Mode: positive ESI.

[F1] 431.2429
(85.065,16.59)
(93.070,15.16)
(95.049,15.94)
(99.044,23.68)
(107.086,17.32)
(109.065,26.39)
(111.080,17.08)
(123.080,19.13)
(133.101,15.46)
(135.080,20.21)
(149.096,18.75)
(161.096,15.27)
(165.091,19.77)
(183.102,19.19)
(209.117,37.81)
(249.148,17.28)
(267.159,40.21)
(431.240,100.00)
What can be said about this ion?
No confident match or formula. RT 10.0 min.

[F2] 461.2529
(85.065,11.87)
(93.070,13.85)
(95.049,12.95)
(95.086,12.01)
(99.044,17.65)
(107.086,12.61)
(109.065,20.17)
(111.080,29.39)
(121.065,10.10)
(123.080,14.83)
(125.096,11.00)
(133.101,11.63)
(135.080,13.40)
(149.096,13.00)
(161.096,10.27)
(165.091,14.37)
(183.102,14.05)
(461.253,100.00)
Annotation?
Ion formula probably C26H37O7+. Confidence 0.75. RT 10.0 min.
Peak assignments: 85.065 C5H9O+; 93.070 C7H9+; 95.049 C6H7O+; 95.086 C7H11+; 99.044 C5H7O2+; 107.086 C8H11+; 109.065 C7H9O+; 111.080 C7H11O+; 125.096 C8H13O+; 161.096 C11H13O+; 183.102 C10H15O3+; 461.253 C26H37O7+ (precursor)

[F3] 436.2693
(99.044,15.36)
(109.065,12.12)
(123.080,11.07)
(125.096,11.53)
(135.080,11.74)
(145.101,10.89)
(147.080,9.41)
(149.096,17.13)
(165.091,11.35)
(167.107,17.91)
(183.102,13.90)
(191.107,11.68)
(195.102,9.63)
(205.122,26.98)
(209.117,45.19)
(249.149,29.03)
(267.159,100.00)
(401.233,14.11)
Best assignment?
Likely formula C24H34O6 ([M+NH4]+, ion C24H38NO6+). Confidence 0.78. RT 10.0 min.
Peak assignments: 99.044 C5H7O2+; 109.065 C7H9O+; 125.096 C8H13O+; 147.080 C10H11O+; 167.107 C10H15O2+; 183.102 C10H15O3+; 191.107 C12H15O2+; 195.102 C11H15O3+; 205.122 C13H17O2+; 209.117 C12H17O3+; 249.149 C15H21O3+; 267.159 C15H23O4+; 401.233 C24H33O5+ loss of H2O + NH3

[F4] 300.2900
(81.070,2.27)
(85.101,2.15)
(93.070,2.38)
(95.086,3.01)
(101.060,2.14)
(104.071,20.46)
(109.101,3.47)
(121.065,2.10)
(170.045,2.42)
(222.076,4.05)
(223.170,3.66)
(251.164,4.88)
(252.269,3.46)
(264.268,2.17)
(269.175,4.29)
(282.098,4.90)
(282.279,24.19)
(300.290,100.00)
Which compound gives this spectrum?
Composition C18H38NO2+; not identified further. Confidence 1.00. RT 10.0 min.
Peak assignments: 81.070 C6H9+; 85.101 C6H13+; 93.070 C7H9+; 95.086 C7H11+; 101.060 C5H9O2+; 104.071 C4H10NO2+; 109.101 C8H13+; 252.269 C17H34N+ loss of CH4O2; 264.268 C18H34N+ loss of 2 H2O; 282.279 C18H36NO+ loss of H2O; 300.290 C18H38NO2+ (precursor)

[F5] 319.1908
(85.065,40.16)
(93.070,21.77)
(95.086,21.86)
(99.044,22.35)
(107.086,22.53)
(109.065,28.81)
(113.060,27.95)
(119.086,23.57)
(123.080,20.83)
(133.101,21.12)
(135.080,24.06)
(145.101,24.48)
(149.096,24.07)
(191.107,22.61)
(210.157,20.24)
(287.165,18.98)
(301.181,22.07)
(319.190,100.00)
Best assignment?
Composition C19H27O4+; not identified further. Confidence 0.99. RT 10.0 min.
Peak assignments: 85.065 C5H9O+; 93.070 C7H9+; 95.086 C7H11+; 99.044 C5H7O2+; 107.086 C8H11+; 109.065 C7H9O+; 113.060 C6H9O2+; 119.086 C9H11+; 191.107 C12H15O2+; 287.165 C18H23O3+ loss of CH4O; 301.181 C19H25O3+ loss of H2O; 319.190 C19H27O4+ (precursor)

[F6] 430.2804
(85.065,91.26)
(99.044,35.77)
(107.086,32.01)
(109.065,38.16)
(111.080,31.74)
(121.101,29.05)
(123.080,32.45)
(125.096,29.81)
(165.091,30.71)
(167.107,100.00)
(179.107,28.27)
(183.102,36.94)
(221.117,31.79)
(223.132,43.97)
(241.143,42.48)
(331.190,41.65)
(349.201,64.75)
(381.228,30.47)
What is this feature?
Composition C22H40NO7+; not identified further. Confidence 0.91. RT 9.9 min.
Peak assignments: 85.065 C5H9O+; 99.044 C5H7O2+; 107.086 C8H11+; 109.065 C7H9O+; 111.080 C7H11O+; 125.096 C8H13O+; 167.107 C10H15O2+; 179.107 C11H15O2+; 183.102 C10H15O3+; 221.117 C13H17O3+; 223.132 C13H19O3+; 241.143 C13H21O4+; 331.190 C20H27O4+ loss of C2H13NO3; 349.201 C20H29O5+ loss of C2H11NO2; 381.228 C21H33O6+ loss of CH7NO

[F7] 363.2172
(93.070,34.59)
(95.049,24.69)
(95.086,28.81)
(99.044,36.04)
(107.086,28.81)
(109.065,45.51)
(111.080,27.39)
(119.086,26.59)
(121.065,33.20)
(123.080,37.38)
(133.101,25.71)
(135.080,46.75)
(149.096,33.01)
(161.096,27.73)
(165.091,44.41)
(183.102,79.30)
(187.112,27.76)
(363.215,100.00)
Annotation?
Composition C21H31O5+; not identified further. Confidence 0.94. RT 9.9 min.
Peak assignments: 93.070 C7H9+; 95.049 C6H7O+; 95.086 C7H11+; 99.044 C5H7O2+; 107.086 C8H11+; 109.065 C7H9O+; 111.080 C7H11O+; 119.086 C9H11+; 161.096 C11H13O+; 183.102 C10H15O3+; 187.112 C13H15O+; 363.215 C21H31O5+ (precursor)

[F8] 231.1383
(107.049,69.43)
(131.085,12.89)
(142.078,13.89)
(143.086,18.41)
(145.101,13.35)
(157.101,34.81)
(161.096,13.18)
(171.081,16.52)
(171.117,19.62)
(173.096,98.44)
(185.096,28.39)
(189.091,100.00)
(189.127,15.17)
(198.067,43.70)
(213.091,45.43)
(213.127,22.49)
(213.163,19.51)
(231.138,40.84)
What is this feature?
Composition C15H19O2+; not identified further. Confidence 1.00. RT 9.9 min.
Peak assignments: 107.049 C7H7O+; 131.085 C10H11+; 142.078 C11H10+•; 143.086 C11H11+ loss of C4H8O2; 157.101 C12H13+ loss of C3H6O2; 161.096 C11H13O+ loss of C4H6O; 171.081 C12H11O+ loss of C3H8O; 171.117 C13H15+ loss of C2H4O2; 173.096 C12H13O+ loss of C3H6O; 185.096 C13H13O+ loss of C2H6O; 189.091 C12H13O2+ loss of C3H6; 189.127 C13H17O+ loss of C2H2O; 213.127 C15H17O+ loss of H2O; 231.138 C15H19O2+ (precursor)

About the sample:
Source given for the study: environmental samples
Mass spectrometer: Q Exactive
Preparation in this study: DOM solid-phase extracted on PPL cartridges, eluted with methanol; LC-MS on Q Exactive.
Setting: water depth 150 m
Extract: PPL solid-phase extraction, methanol
Material: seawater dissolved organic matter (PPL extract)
Study: DOM - Patagonia Fjord
